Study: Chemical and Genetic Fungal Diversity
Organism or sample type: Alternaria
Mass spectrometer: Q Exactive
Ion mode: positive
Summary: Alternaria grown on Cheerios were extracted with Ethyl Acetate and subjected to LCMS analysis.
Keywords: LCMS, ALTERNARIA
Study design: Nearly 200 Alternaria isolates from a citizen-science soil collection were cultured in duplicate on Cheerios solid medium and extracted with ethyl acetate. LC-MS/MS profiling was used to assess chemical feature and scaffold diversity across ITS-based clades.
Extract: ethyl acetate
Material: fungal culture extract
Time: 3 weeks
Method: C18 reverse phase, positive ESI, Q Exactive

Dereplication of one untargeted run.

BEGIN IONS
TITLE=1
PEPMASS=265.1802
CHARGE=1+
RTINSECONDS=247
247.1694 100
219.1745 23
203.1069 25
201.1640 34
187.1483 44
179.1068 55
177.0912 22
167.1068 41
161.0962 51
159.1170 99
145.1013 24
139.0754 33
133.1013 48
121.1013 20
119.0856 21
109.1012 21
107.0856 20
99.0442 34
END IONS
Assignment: Composition C16H25O3+; not identified further.
Peak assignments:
  99.0442: C5H7O2+
  107.0856: C8H11+
  109.1012: C8H13+
  119.0856: C9H11+
  121.1013: C9H13+
  133.1013: C10H13+
  139.0754: C8H11O2+
  145.1013: C11H13+
  159.1170: C12H15+
  161.0962: C11H13O+
  167.1068: C10H15O2+ loss of C6H10O
  177.0912: C11H13O2+ loss of C5H12O
  179.1068: C11H15O2+ loss of C5H10O
  187.1483: C14H19+ loss of C2H6O3
  201.1640: C15H21+ loss of CH2O2 + H2O
  203.1069: C13H15O2+ loss of C3H10O
  219.1745: C15H23O+ loss of CH2O2
  247.1694: C16H23O2+ loss of H2O

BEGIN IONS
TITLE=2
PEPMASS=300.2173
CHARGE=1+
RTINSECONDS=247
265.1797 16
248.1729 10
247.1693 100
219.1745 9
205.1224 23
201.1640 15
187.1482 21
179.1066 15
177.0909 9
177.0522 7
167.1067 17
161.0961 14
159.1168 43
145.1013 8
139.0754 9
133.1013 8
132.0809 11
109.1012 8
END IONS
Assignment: Ion C16H30NO4+, likely [M+NH4]+ of C16H26O4; structure open.
Peak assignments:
  109.1012: C8H13+
  133.1013: C10H13+
  139.0754: C8H11O2+
  145.1013: C11H13+
  159.1168: C12H15+
  161.0961: C11H13O+
  167.1067: C10H15O2+
  187.1482: C14H19+
  201.1640: C15H21+ loss of CH9NO4
  205.1224: C13H17O2+ loss of C3H13NO2
  219.1745: C15H23O+ loss of CH7NO3
  247.1693: C16H23O2+ loss of 2 H2O + NH3
  265.1797: C16H25O3+ loss of H2O + NH3
Candidates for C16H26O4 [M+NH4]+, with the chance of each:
  CC12CCC3C(C)(C)C(O)CC(O)C3(C)C1CC(=O)O2: 0.11
  CC12CC(O)C3C(C)(C)C(O)CCC3(C)C1CC(=O)O2: 0.06
  something else: 0.83

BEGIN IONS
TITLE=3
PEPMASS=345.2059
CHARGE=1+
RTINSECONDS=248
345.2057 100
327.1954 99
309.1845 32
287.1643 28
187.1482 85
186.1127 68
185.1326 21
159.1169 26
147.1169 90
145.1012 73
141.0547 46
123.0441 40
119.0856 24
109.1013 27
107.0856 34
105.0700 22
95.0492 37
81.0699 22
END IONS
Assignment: Composition C21H29O4+; not identified further.
Peak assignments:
  81.0699: C6H9+
  95.0492: C6H7O+
  105.0700: C8H9+
  107.0856: C8H11+
  109.1013: C8H13+
  119.0856: C9H11+
  123.0441: C7H7O2+
  141.0547: C7H9O3+
  145.1012: C11H13+
  147.1169: C11H15+
  159.1169: C12H15+
  185.1326: C14H17+
  187.1482: C14H19+
  287.1643: C18H23O3+ loss of C3H6O
  309.1845: C21H25O2+ loss of 2 H2O
  327.1954: C21H27O3+ loss of H2O
  345.2057: C21H29O4+ precursor

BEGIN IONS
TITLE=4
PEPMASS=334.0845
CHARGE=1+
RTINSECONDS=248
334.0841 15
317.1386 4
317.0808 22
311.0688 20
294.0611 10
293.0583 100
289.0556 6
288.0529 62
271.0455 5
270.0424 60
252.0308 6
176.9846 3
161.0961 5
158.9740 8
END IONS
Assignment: Unknown.

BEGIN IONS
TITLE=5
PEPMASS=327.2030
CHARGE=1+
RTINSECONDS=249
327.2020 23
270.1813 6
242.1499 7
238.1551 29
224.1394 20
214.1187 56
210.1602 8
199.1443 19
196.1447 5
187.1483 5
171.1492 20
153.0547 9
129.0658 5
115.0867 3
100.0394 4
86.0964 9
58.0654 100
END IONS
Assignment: Ion C15H27N4O4+, likely [M+H]+ of C15H26N4O4; structure open.
Peak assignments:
  58.0654: C3H8N+
  86.0964: C5H12N+
  100.0394: C4H6NO2+
  129.0658: C5H9N2O2+
  153.0547: C8H9O3+
  171.1492: C9H19N2O+
  196.1447: C10H18N3O+
  199.1443: C10H19N2O2+
  210.1602: C11H20N3O+
  214.1187: C9H16N3O3+
  224.1394: C11H18N3O2+
  238.1551: C12H20N3O2+ loss of C3H7NO2
  242.1499: C11H20N3O3+ loss of C4H7NO
  270.1813: C13H24N3O3+ loss of C2H3NO
  327.2020: C15H27N4O4+ precursor

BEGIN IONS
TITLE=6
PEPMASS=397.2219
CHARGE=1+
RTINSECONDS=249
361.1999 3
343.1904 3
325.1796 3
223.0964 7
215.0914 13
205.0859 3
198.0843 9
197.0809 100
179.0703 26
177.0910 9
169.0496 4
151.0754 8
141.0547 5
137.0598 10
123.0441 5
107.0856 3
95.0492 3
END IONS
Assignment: Best ion formula, uncertain: C21H33O7+.
Peak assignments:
  123.0441: C7H7O2+
  137.0598: C8H9O2+
  141.0547: C7H9O3+
  151.0754: C9H11O2+
  177.0910: C11H13O2+
  179.0703: C10H11O3+
  197.0809: C10H13O4+
  215.0914: C10H15O5+
  223.0964: C12H15O4+

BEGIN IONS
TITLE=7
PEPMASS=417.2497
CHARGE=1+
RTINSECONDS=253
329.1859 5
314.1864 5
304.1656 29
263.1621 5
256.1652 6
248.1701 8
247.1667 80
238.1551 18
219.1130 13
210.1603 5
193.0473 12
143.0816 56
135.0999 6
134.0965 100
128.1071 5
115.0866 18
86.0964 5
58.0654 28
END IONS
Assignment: Ion C22H33N4O4+, likely [M+H]+ of C22H32N4O4; structure open. Likely class: Carboxylic acids and derivatives.
Peak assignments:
  58.0654: C3H8N+
  86.0964: C5H12N+
  115.0866: C5H11N2O+
  128.1071: C7H14NO+
  134.0965: C9H12N+
  143.0816: C6H11N2O2+
  210.1603: C11H20N3O+
  219.1130: C12H15N2O2+
  238.1551: C12H20N3O2+
  256.1652: C12H22N3O3+
  304.1656: C16H22N3O3+
  314.1864: C18H24N3O2+
  329.1859: C19H25N2O3+ loss of C3H8N2O
Candidates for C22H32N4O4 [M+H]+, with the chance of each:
  CC(C)CC1N=C(O)C(C)N(C)C(=O)CN=C(O)C(Cc2ccccc2)N(C)C1=O: 0.14
  CC(C)CC1NC(=O)C(Cc2ccccc2)N(C)C(=O)CNC(=O)C(C)N(C)C1=O (in silico): 0.03
  something else: 0.83

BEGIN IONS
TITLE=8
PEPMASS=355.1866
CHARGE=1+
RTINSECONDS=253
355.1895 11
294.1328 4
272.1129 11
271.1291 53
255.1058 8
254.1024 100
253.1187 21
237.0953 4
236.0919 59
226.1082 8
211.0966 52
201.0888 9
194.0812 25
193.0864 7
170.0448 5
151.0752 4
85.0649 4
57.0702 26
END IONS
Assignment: Best ion formula, uncertain: C17H27N2O6+.
Peak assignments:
  57.0702: C4H9+
  151.0752: C9H11O2+
  170.0448: C7H8NO4+
  193.0864: C11H13O3+
  194.0812: C10H12NO3+
  211.0966: C11H15O4+
  226.1082: C11H16NO4+
  236.0919: C12H14NO4+
  253.1187: C12H17N2O4+
  254.1024: C12H16NO5+
  271.1291: C12H19N2O5+ loss of C5H8O
  272.1129: C12H18NO6+ loss of C5H9N
  355.1895: C17H27N2O6+ precursor
